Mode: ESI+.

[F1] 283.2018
52.076 / 6%,
55.943 / 7%,
77.883 / 8%,
82.065 / 73% [C5H8N+],
84.081 / 100% [C5H10N+ (C10H17NO3 lost)],
86.097 / 11% [C5H12N+ (C10H15NO3 lost)],
98.060 / 9% [C5H8NO+ (C10H19NO2 lost)],
130.087 / 13% [C6H12NO2+ (C9H15NO lost)],
136.076 / 10% [C8H10NO+ (C7H17NO2 lost)],
137.059 / 14% [C8H9O2+ (C7H18N2O lost)],
143.085 / 8% [C11H11+ (C4H16N2O3 lost)],
147.081 / 20% [C10H11O+ (C5H16N2O2 lost)],
149.060 / 13% [C9H9O2+ (C6H18N2O lost)],
154.123 / 13% [C9H16NO+ (C6H11NO2 lost)],
167.086 / 17%,
173.096 / 71% [C12H13O+ (C3H14N2O2 lost)],
181.100 / 8%,
183.118 / 17% [C14H15+ (CH12N2O3 lost)],
207.118 / 11%,
219.140 / 8%,
219.186 / 17% [C14H23N2+ (CH2O2 + H2O lost)],
225.127 / 53%,
237.164 / 10%,
237.196 / 35% [C14H25N2O+ (CH2O2 lost)],
241.158 / 11%,
265.105 / 14%,
265.163 / 11%,
283.202 / 57% [C15H27N2O3+ (precursor)]
-> Likely formula C15H26N2O3 ([M+H]+, ion C15H27N2O3+). Estimated probability 0.82. RT 158 s.
Chance of each structure for C15H26N2O3 [M+H]+: CC1CCCCCC1NC(=O)N1CCC(C)C1C(=O)O: 0.04; CC1CCCC(NC(=O)N2CCC(C)C2C(=O)O)CC1: 0.03; CC1CCC(NC(=O)N2CCC(C)C2C(=O)O)CC1C: 0.03; not listed: 0.90

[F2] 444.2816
72.081 / 5% [C4H10N+],
86.097 / 54% [C5H12N+],
89.071 / 57% [C3H9N2O+],
132.102 / 8% [C6H14NO2+],
166.050 / 16% [C8H8NO3+],
172.108 / 4% [C7H14N3O2+],
183.077 / 45% [C8H11N2O3+],
200.103 / 100% [C8H14N3O3+],
245.186 / 20% [C12H25N2O3+ (C8H13N3O3 lost)],
313.186 / 11% [C14H25N4O4+ (C6H13NO2 lost)]
-> Likely formula C20H37N5O6 ([M+H]+, ion C20H38N5O6+). Estimated probability 0.99. RT 158 s.
Chance of each structure for C20H37N5O6 [M+H]+: CC(C)CC(NC(=O)C(CC(C)C)NC(=O)C(CCC(N)=O)NC(=O)C(C)N)C(=O)O (in silico): 0.07; CCC(C)C(NC(=O)C(CC(C)C)NC(=O)C(CCC(N)=O)NC(=O)C(C)N)C(=O)O (in silico): 0.03; not listed: 0.90

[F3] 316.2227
81.070 / 4%,
86.097 / 97% [C5H12N+],
105.070 / 6% [C8H9+],
123.044 / 8% [C7H7O2+ (C8H23N3O2 lost)],
131.086 / 3%,
132.102 / 7% [C6H14NO2+ (C9H16N2O2 lost)],
135.117 / 4%,
144.102 / 18% [C7H14NO2+ (C8H16N2O2 lost)],
145.101 / 3%,
147.117 / 4%,
149.060 / 8% [C9H9O2+ (C6H21N3O2 lost)],
157.134 / 100% [C8H17N2O+ (C7H13NO3 lost)],
158.137 / 4%,
159.117 / 3%,
175.075 / 8%,
185.129 / 30% [C9H17N2O2+ (C6H13NO2 lost)],
279.211 / 7%,
280.215 / 3%,
297.222 / 11%,
298.225 / 7%
-> Likely formula C15H29N3O4 ([M+H]+, ion C15H30N3O4+). Estimated probability 0.94. RT 159 s.
Chance of each structure for C15H29N3O4 [M+H]+: Ala-Ile-Ile, CCC(C)C(NC(=O)C(NC(=O)C(C)N)C(C)CC)C(=O)O: 0.08; Ala-Ile-Leu, CCC(C)C(NC(=O)C(C)N)C(=O)NC(CC(C)C)C(=O)O: 0.06; Ala-Leu-Ile, CCC(C)C(NC(=O)C(CC(C)C)NC(=O)C(C)N)C(=O)O: 0.05; Ala-Leu-Leu, CC(C)CC(NC(=O)C(CC(C)C)NC(=O)C(C)N)C(=O)O: 0.03; not listed: 0.78

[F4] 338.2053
86.097 / 4% [C5H12N+],
100.076 / 4% [C5H10NO+],
154.084 / 12% [C6H13NNaO2+ (C9H16N2O2 lost)],
164.069 / 5% [C7H11NNaO2+ (C8H18N2O2 lost)],
179.860 / 3%,
225.122 / 48% [C9H18N2NaO3+ (C6H11NO lost)],
338.204 / 100% [C15H29N3NaO4+ (precursor)]
-> Likely formula C15H29N3O4 ([M+Na]+, ion C15H29N3NaO4+). Estimated probability 0.97. RT 159 s.

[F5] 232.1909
55.055 / 10% [C4H7+ (C8H19NO3 lost)],
69.034 / 4% [C4H5O+ (C8H21NO2 lost)],
69.070 / 1%,
72.081 / 13% [C4H10N+ (C8H16O3 lost)],
83.049 / 7% [C5H7O+ (C7H19NO2 lost)],
84.081 / 14% [C5H10N+ (C7H16O3 lost)],
84.960 / 1%,
86.060 / 4% [C4H8NO+ (C8H18O2 lost)],
86.097 / 2% [C5H12N+ (C7H14O3 lost)],
88.076 / 7% [C4H10NO+ (C8H16O2 lost)],
97.101 / 2% [C7H13+ (C5H13NO3 lost)],
100.076 / 9% [C5H10NO+ (C7H16O2 lost)],
101.060 / 16% [C5H9O2+ (C7H17NO lost)],
104.071 / 3% [C4H10NO2+ (C8H16O lost)],
107.085 / 1%,
111.044 / 3% [C6H7O2+ (C6H19NO lost)],
112.076 / 38% [C6H10NO+ (C6H16O2 lost)],
114.128 / 16% [C7H16N+ (C5H10O3 lost)],
128.071 / 2%,
129.055 / 2%,
130.086 / 13% [C6H12NO2+ (C6H14O lost)],
131.086 / 1%,
163.075 / 2%,
172.098 / 1%,
196.170 / 20% [C12H22NO+ (2 H2O lost)],
214.181 / 40% [C12H24NO2+ (H2O lost)],
215.108 / 2%,
232.191 / 100% [C12H26NO3+ (precursor)]
-> Likely formula C12H25NO3 ([M+H]+, ion C12H26NO3+). Estimated probability 0.97. RT 160 s.

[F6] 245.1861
55.055 / 5% [C4H7+ (C8H18N2O3 lost)],
72.081 / 100% [C4H10N+ (C8H15NO3 lost)],
86.060 / 4%,
86.097 / 66% [C5H12N+ (C7H13NO3 lost)],
132.102 / 8% [C6H14NO2+ (C6H11NO lost)],
140.107 / 5% [C8H14NO+ (C4H11NO2 lost)],
146.118 / 61% [C7H16NO2+ (C5H9NO lost)],
185.164 / 5% [C10H21N2O+ (C2H4O2 lost)],
209.129 / 22%,
227.139 / 12%,
245.187 / 7% [C12H25N2O3+ (precursor)]
-> Ion formula C12H25N2O3+; adduct and structure open. Likely class: Carboxylic acids and derivatives. Estimated probability 1.00. May be an in-source fragment of F2. RT 160 s.

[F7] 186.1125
55.055 / 4%,
83.086 / 12% [C6H11+ (C3H5NO3 lost)],
126.091 / 100% [C7H12NO+ (C2H4O2 lost)],
127.095 / 3%,
186.113 / 32% [C9H16NO3+ (precursor)]
-> Ion formula C9H16NO3+; adduct and structure open. Estimated probability 0.99. RT 161 s.

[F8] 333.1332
123.044 / 51% [C7H7O2+],
145.065 / 25% [C10H9O+ (C8H12O5 lost)],
149.060 / 100% [C9H9O2+ (C9H12O4 lost)],
159.081 / 5% [C11H11O+ (C7H10O5 lost)],
161.060 / 12% [C10H9O2+ (C8H12O4 lost)],
179.071 / 12% [C10H11O3+ (C8H10O3 lost)],
187.076 / 43% [C12H11O2+ (C6H10O4 lost)],
205.086 / 23% [C12H13O3+ (C6H8O3 lost)],
227.108 / 7% [C15H15O2+ (C3H6O4 lost)],
237.091 / 8% [C16H13O2+ (C2H8O4 lost)],
251.108 / 6% [C17H15O2+ (CH6O4 lost)],
255.102 / 10% [C16H15O3+ (C2H6O3 lost)],
279.102 / 58% [C18H15O3+ (3 H2O lost)],
280.106 / 6%,
297.112 / 76% [C18H17O4+ (2 H2O lost)],
298.116 / 7%
-> Ion formula C18H21O6+; adduct and structure open. Estimated probability 1.00. RT 161 s.

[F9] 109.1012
55.055 / 7% [C4H7+ (C4H6 lost)],
67.055 / 99% [C5H7+ (C3H6 lost)],
69.070 / 3%,
79.054 / 5% [C6H7+ (C2H6 lost)],
81.070 / 31% [C6H9+ (C2H4 lost)],
87.004 / 22%,
107.086 / 4%,
109.101 / 100% [C8H13+ (precursor)]
-> Ion formula C8H13+; adduct and structure open. May be an in-source fragment. Estimated probability 1.00. RT 162 s.

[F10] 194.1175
55.055 / 15% [C4H7+ (C7H9NO2 lost)],
58.066 / 11% [C3H8N+ (C8H8O2 lost)],
69.070 / 5% [C5H9+ (C6H7NO2 lost)],
71.952 / 5%,
81.070 / 3% [C6H9+ (C5H7NO2 lost)],
91.054 / 3% [C7H7+ (C4H9NO2 lost)],
93.070 / 3% [C7H9+ (C4H7NO2 lost)],
96.081 / 4% [C6H10N+ (C5H6O2 lost)],
97.101 / 14% [C7H13+ (C4H3NO2 lost)],
98.060 / 6% [C5H8NO+ (C6H8O lost)],
105.070 / 4% [C8H9+ (C3H7NO2 lost)],
107.049 / 3% [C7H7O+ (C4H9NO lost)],
109.065 / 3% [C7H9O+ (C4H7NO lost)],
111.968 / 6%,
119.086 / 4% [C9H11+ (C2H5NO2 lost)],
121.101 / 4% [C9H13+ (C2H3NO2 lost)],
123.092 / 3%,
124.075 / 3% [C7H10NO+ (C4H6O lost)],
124.112 / 20% [C8H14N+ (C3H2O2 lost)],
133.065 / 4% [C9H9O+ (C2H7NO lost)],
133.101 / 4% [C10H13+ (CH3NO2 lost)],
135.044 / 36% [C8H7O2+ (C3H9N lost)],
138.128 / 36% [C9H16N+ (C2O2 lost)],
147.081 / 9% [C10H11O+ (CH5NO lost)],
148.084 / 4%,
152.107 / 14% [C9H14NO+ (C2H2O lost)],
166.123 / 21% [C10H16NO+ (CO lost)],
194.118 / 100% [C11H16NO2+ (precursor)]
-> Ion formula C11H16NO2+; adduct and structure open. Estimated probability 0.95. RT 162 s.

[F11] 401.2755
70.066 / 4%,
72.081 / 100% [C4H10N+],
86.097 / 10% [C5H12N+],
132.102 / 3%,
143.118 / 45% [C7H15N2O+],
171.113 / 37% [C8H15N2O2+],
225.161 / 4%,
231.171 / 33% [C11H23N2O3+ (C8H14N2O2 lost)],
270.181 / 3%
-> Likely formula C19H36N4O5 ([M+H]+, ion C19H37N4O5+). Estimated probability 0.99. RT 165 s.
Chance of each structure for C19H36N4O5 [M+H]+: CC(C)CC(NC(=O)C(NC(=O)C(C)NC(=O)C(N)C(C)C)C(C)C)C(=O)O (in silico): 0.14; CCC(C)C(NC(=O)C(NC(=O)C(C)NC(=O)C(N)C(C)C)C(C)C)C(=O)O: 0.11; not listed: 0.75

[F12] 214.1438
55.055 / 15% [C4H7+ (C7H13NO3 lost)],
72.081 / 5% [C4H10N+ (C7H10O3 lost)],
83.086 / 42% [C6H11+ (C5H9NO3 lost)],
86.097 / 7% [C5H12N+ (C6H8O3 lost)],
126.091 / 100% [C7H12NO+ (C4H8O2 lost)],
127.095 / 3%,
196.133 / 18% [C11H18NO2+ (H2O lost)],
214.144 / 10% [C11H20NO3+ (precursor)]
-> Ion formula C11H20NO3+; adduct and structure open. Estimated probability 1.00. RT 166 s.

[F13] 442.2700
72.081 / 43% [C4H10N+],
86.097 / 3%,
107.049 / 14% [C7H7O+],
121.065 / 6% [C8H9O+],
149.060 / 6% [C9H9O2+],
205.134 / 16% [C12H17N2O+],
206.118 / 100% [C12H16NO2+],
207.121 / 7%,
220.134 / 6% [C13H18NO2+],
276.208 / 6% [C16H26N3O+ (C9H10O3 lost)],
277.191 / 8% [C16H25N2O2+ (C9H11NO2 lost)],
294.217 / 7% [C16H28N3O2+ (C9H8O2 lost)],
425.244 / 8% [C25H33N2O4+ (NH3 lost)],
442.271 / 50% [C25H36N3O4+ (precursor)]
-> Likely formula C25H35N3O4 ([M+H]+, ion C25H36N3O4+). Likely class: Phenols. Estimated probability 0.97. RT 167 s.
Chance of each structure for C25H35N3O4 [M+H]+: NCCCCN(CCCNC(=O)CCc1ccc(O)cc1)C(=O)CCc1ccc(O)cc1 (in silico): 0.17; O=C(CCc1ccc(O)cc1)NCCCCNCCCNC(=O)CCc1ccc(O)cc1 (in silico): 0.03; not listed: 0.80

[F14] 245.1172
86.097 / 3%,
121.101 / 4%,
172.088 / 100% [C12H12O+•],
173.092 / 6%,
185.096 / 25% [C13H13O+ (C2H4O2 lost)],
199.112 / 5% [C14H15O+ (CH2O2 lost)],
200.164 / 3%,
230.094 / 12% [C14H14O3+•],
245.117 / 44% [C15H17O3+ (precursor)]
-> Ion formula C15H17O3+; adduct and structure open. Estimated probability 0.99. RT 170 s.

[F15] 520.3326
87.044 / 8% [C4H7O2+],
89.060 / 100% [C4H9O2+],
133.086 / 62% [C6H13O3+],
177.112 / 15% [C8H17O4+],
503.307 / 4% [C22H47O12+ (NH3 lost)]
-> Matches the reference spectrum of undecaethylene glycol. Formula C22H46O12, ion [M+NH4]+, structure OCCOCCOCCOCCOCCOCCOCCOCCOCCOCCOCCO. Compound class: Organic oxygen compounds > Organooxygen compounds. RT 171 s.

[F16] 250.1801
55.055 / 18% [C4H7+ (C11H17NO2 lost)],
59.050 / 6% [C3H7O+ (C12H17NO lost)],
71.049 / 5% [C4H7O+ (C11H17NO lost)],
83.050 / 6% [C5H7O+ (C10H17NO lost)],
87.044 / 5% [C4H7O2+ (C11H17N lost)],
91.055 / 6% [C7H7+ (C8H17NO2 lost)],
95.049 / 6% [C6H7O+ (C9H17NO lost)],
97.065 / 5% [C6H9O+ (C9H15NO lost)],
101.060 / 19% [C5H9O2+ (C10H15N lost)],
105.070 / 4% [C8H9+ (C7H15NO2 lost)],
119.086 / 6% [C9H11+ (C6H13NO2 lost)],
123.081 / 7% [C8H11O+ (C7H13NO lost)],
137.046 / 6%,
145.101 / 7% [C11H13+ (C4H11NO2 lost)],
149.096 / 25% [C10H13O+ (C5H11NO lost)],
150.128 / 58% [C10H16N+ (C5H8O2 lost)],
163.112 / 8% [C11H15O+ (C4H9NO lost)],
191.107 / 42% [C12H15O2+ (C3H9N lost)],
193.086 / 21%,
195.113 / 11%,
205.123 / 9% [C13H17O2+ (C2H7N lost)],
215.106 / 7%,
233.117 / 8%,
250.180 / 100% [C15H24NO2+ (precursor)]
-> Ion formula C15H24NO2+; adduct and structure open. Estimated probability 0.99. RT 173 s.

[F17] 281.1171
93.070 / 8% [C7H9+ (C11H8O3 lost)],
105.069 / 3%,
107.049 / 47% [C7H7O+ (C11H10O2 lost)],
121.065 / 34% [C8H9O+ (C10H8O2 lost)],
123.044 / 89% [C7H7O2+ (C11H10O lost)],
130.065 / 3%,
131.086 / 3%,
133.065 / 80% [C9H9O+ (C9H8O2 lost)],
137.060 / 40% [C8H9O2+ (C10H8O lost)],
145.064 / 7% [C10H9O+ (C8H8O2 lost)],
149.060 / 59% [C9H9O2+ (C9H8O lost)],
157.066 / 14% [C11H9O+ (C7H8O2 lost)],
161.059 / 8% [C10H9O2+ (C8H8O lost)],
171.081 / 17% [C12H11O+ (C6H6O2 lost)],
173.059 / 12% [C11H9O2+ (C7H8O lost)],
174.068 / 3%,
187.075 / 8% [C12H11O2+ (C6H6O lost)],
252.078 / 3%,
253.086 / 3%,
263.163 / 3%,
266.093 / 3%,
281.116 / 100% [C18H17O3+ (precursor)]
-> Ion formula C18H17O3+; adduct and structure open. Estimated probability 1.00. RT 174 s.

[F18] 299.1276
105.070 / 7% [C8H9+ (C10H10O4 lost)],
107.049 / 44% [C7H7O+ (C11H12O3 lost)],
107.086 / 3%,
121.065 / 24% [C8H9O+ (C10H10O3 lost)],
123.044 / 100% [C7H7O2+ (C11H12O2 lost)],
133.065 / 53% [C9H9O+ (C9H10O3 lost)],
137.060 / 33% [C8H9O2+ (C10H10O2 lost)],
145.065 / 8% [C10H9O+ (C8H10O3 lost)],
145.101 / 8% [C11H13+ (C7H6O4 lost)],
149.060 / 38% [C9H9O2+ (C9H10O2 lost)],
157.065 / 9% [C11H9O+ (C7H10O3 lost)],
159.081 / 6% [C11H11O+ (C7H8O3 lost)],
159.117 / 6% [C12H15+ (C6H4O4 lost)],
161.060 / 20% [C10H9O2+ (C8H10O2 lost)],
171.081 / 14% [C12H11O+ (C6H8O3 lost)],
173.060 / 10% [C11H9O2+ (C7H10O2 lost)],
187.076 / 11% [C12H11O2+ (C6H8O2 lost)],
253.195 / 9%,
281.117 / 78% [C18H17O3+ (H2O lost)],
282.121 / 7%,
299.124 / 13%
-> Ion formula C18H19O4+; adduct and structure open. Estimated probability 1.00. RT 174 s.

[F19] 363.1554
124.076 / 5% [C7H10NO+],
136.076 / 4%,
152.071 / 51% [C8H10NO2+],
166.087 / 47% [C9H12NO2+ (C9H11NO4 lost)],
168.066 / 3%,
194.081 / 100% [C10H12NO3+ (C8H11NO3 lost)],
195.085 / 4%,
204.032 / 4%,
257.129 / 3%,
275.139 / 13% [C15H19N2O3+ (C3H4O3 lost)],
303.134 / 13% [C16H19N2O4+ (C2H4O2 lost)],
317.148 / 6%,
345.143 / 10% [C18H21N2O5+ (H2O lost)],
363.154 / 9% [C18H23N2O6+ (precursor)]
-> Best ion formula, uncertain: C18H23N2O6+. Estimated probability 0.50. RT 175 s.

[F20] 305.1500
107.086 / 3%,
136.076 / 28% [C8H10NO+ (C8H11NO3 lost)],
152.071 / 9% [C8H10NO2+ (C8H11NO2 lost)],
164.071 / 100% [C9H10NO2+ (C7H11NO2 lost)],
180.102 / 23% [C10H14NO2+ (C6H7NO2 lost)],
182.082 / 17% [C9H12NO3+ (C7H9NO lost)],
208.097 / 25% [C11H14NO3+ (C5H7NO lost)],
225.100 / 3%,
269.191 / 3%,
287.138 / 5% [C16H19N2O3+ (H2O lost)],
287.201 / 3%
-> Ion formula C16H21N2O4+; adduct and structure open. Likely class: Pyridines and derivatives. Estimated probability 1.00. RT 175 s.

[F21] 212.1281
55.055 / 47% [C4H7+ (C7H11NO3 lost)],
55.896 / 3%,
67.054 / 4% [C5H7+ (C6H11NO3 lost)],
69.070 / 5% [C5H9+ (C6H9NO3 lost)],
70.065 / 18% [C4H8N+ (C7H10O3 lost)],
71.050 / 3%,
79.054 / 4% [C6H7+ (C5H11NO3 lost)],
81.034 / 5% [C5H5O+ (C6H13NO2 lost)],
81.070 / 4%,
83.086 / 69% [C6H11+ (C5H7NO3 lost)],
88.076 / 6% [C4H10NO+ (C7H8O2 lost)],
95.086 / 6% [C7H11+ (C4H7NO3 lost)],
97.065 / 8% [C6H9O+ (C5H9NO2 lost)],
97.101 / 7% [C7H13+ (C4H5NO3 lost)],
98.060 / 8% [C5H8NO+ (C6H10O2 lost)],
105.070 / 6% [C8H9+ (C3H9NO3 lost)],
119.086 / 6% [C9H11+ (C2H7NO3 lost)],
124.112 / 5% [C8H14N+ (C3H4O3 lost)],
125.096 / 4% [C8H13O+ (C3H5NO2 lost)],
126.092 / 92% [C7H12NO+ (C4H6O2 lost)],
138.128 / 13% [C9H16N+ (C2H2O3 lost)],
152.107 / 8% [C9H14NO+ (C2H4O2 lost)],
155.086 / 4%,
157.101 / 5%,
166.122 / 35% [C10H16NO+ (CH2O2 lost)],
193.123 / 7%,
194.117 / 73% [C11H16NO2+ (H2O lost)],
212.128 / 100% [C11H18NO3+ (precursor)]
-> Likely formula C11H17NO3 ([M+H]+, ion C11H18NO3+). Estimated probability 0.84. RT 175 s.

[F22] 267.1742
121.065 / 2%,
133.102 / 2% [C10H13+ (C9H10O lost)],
143.086 / 2%,
167.085 / 2% [C13H11+ (C6H12O lost)],
173.097 / 2% [C12H13O+ (C7H10 lost)],
179.086 / 5% [C14H11+ (C5H12O lost)],
181.101 / 2% [C14H13+ (C5H10O lost)],
193.101 / 5% [C15H13+ (C4H10O lost)],
203.106 / 2%,
205.102 / 5% [C16H13+ (C3H10O lost)],
206.108 / 2%,
207.118 / 21% [C16H15+ (C3H8O lost)],
208.124 / 4%,
209.133 / 6% [C16H17+ (C3H6O lost)],
219.118 / 5% [C17H15+ (C2H8O lost)],
220.125 / 7% [C17H16+•],
221.134 / 10% [C17H17+ (C2H6O lost)],
234.141 / 8% [C18H18+•],
249.111 / 5%,
249.164 / 50% [C19H21+ (H2O lost)],
250.054 / 2%,
250.168 / 5%,
267.175 / 100% [C19H23O+ (precursor)]
-> Ion formula C19H23O+; adduct and structure open. Estimated probability 0.99. RT 175 s.

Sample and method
Organism: Rattus norvegicus
MS platform: Q Exactive
Study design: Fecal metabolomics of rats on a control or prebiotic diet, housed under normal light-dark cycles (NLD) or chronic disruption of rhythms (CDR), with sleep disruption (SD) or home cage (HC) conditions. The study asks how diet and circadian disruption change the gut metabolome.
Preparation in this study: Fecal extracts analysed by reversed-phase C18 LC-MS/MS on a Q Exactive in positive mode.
This injection: setting: normal light-dark cycle; treatment: prebiotic diet; material: feces
Dataset: ONR Primary - Rat - fecal
